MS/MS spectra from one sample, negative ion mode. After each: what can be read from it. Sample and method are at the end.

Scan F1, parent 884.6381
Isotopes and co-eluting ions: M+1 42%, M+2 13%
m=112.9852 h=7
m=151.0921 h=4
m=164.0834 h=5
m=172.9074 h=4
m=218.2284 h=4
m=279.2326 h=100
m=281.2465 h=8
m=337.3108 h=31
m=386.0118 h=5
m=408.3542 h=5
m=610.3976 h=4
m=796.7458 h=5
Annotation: Lipid PC 40:3 (C48H90NO8P, [M+HCOO]-); chains and positions are not fixed. Confidence 0.96. RT = 13.1 min CE 30.
Fragment ions: 337.3108 C22H41O2-; 279.2326 C18H31O2-

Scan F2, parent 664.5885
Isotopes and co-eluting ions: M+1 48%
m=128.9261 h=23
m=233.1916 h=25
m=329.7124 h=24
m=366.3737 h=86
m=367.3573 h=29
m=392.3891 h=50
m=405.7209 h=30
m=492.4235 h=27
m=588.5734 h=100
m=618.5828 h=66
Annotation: Composition C41H78NO5-; not identified further. Confidence 0.99. RT = 13.1 min CE 30.
Fragment ions: 618.5828 C40H76NO3- (loss of CH2O2); 588.5734 C39H74NO2- (loss of C2H4O3); 392.3891 C26H50NO-; 367.3573 C24H47O2-; 366.3737 C24H48NO-; 233.1916 C16H25O-

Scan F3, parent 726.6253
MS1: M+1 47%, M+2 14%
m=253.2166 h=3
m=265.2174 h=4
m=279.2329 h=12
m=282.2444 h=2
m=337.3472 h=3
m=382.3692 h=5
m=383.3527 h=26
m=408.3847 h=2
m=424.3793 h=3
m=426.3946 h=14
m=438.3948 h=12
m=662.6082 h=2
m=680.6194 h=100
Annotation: Composition C43H84NO7-; not identified further. Confidence 1.00. RT = 13.0 min CE 30.
Fragment ions: 680.6194 C42H82NO5- (loss of CH2O2); 438.3948 C27H52NO3-; 426.3946 C26H52NO3-; 383.3527 C24H47O3-; 382.3692 C24H48NO2-; 279.2329 C18H31O2-; 265.2174 C17H29O2-

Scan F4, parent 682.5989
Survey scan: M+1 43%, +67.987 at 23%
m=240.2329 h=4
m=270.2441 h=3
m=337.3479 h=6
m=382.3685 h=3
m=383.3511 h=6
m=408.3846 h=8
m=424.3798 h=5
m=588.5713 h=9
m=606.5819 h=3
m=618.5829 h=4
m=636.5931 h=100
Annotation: Composition C41H80NO6-; not identified further. Confidence 1.00. RT = 13.1 min CE 30.
Fragment ions: 636.5931 C40H78NO4- (loss of CH2O2); 618.5829 C40H76NO3- (loss of CH2O2 + H2O); 588.5713 C39H74NO2- (loss of C2H6O4); 424.3798 C26H50NO3-; 408.3846 C26H50NO2-; 383.3511 C24H47O3-; 337.3479 C23H45O-; 240.2329 C15H30NO-

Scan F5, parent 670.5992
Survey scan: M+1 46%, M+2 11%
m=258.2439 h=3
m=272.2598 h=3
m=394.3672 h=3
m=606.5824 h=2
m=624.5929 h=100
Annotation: Composition C40H80NO6-; not identified further. Class: Sphingolipids. Confidence 1.00. RT = 13.0 min CE 30.
Fragment ions: 624.5929 C39H78NO4- (loss of CH2O2)

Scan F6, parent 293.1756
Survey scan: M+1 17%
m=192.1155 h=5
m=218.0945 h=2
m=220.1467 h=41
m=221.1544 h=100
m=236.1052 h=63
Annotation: Precursor ion composition C17H25O4-; no structure assigned. RT = 13.1 min CE 30.
Fragment ions: 236.1052 C13H16O4-•; 221.1544 C14H21O2- (loss of C3H4O2); 220.1467 C14H20O2-•

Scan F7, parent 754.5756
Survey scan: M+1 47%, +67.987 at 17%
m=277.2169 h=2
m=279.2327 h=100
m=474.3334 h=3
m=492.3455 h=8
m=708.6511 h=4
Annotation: Lipid PE O-38:3 (C43H82NO7P, [M-H]-); chains and positions are not fixed. Confidence 0.92. RT = 13.0 min CE 30.
Fragment ions: 492.3455 C25H51NO6P-; 279.2327 C18H31O2-

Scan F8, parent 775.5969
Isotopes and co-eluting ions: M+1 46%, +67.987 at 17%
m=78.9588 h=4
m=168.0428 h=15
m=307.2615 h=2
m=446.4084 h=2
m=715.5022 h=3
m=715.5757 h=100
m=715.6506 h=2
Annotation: SM 36:1;O2, C41H83N2O6P, [M+HCOO]-; sphingomyelin by its class-specific fragments. Sum composition; the individual chains are not resolved. RT = 13.0 min CE 30.
Fragment ions: 715.5757 C40H80N2O6P- (loss of C2H4O2); 168.0428 C4H11NO4P-

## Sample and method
Organism: Helicoverpa armigera
Instrument: Thermo Fusion Tribrid Orbitrap
Sample: medium: artificial diet; treatment: artificial diet with rCanPI-7 protease inhibitor; method: negative mode; time: early response (0.5-6 h); material: whole larvae; chromatography: Reversed phase; ACQUITY UPLC HSS T3 (100 x 2.1mm,1.8um)
Data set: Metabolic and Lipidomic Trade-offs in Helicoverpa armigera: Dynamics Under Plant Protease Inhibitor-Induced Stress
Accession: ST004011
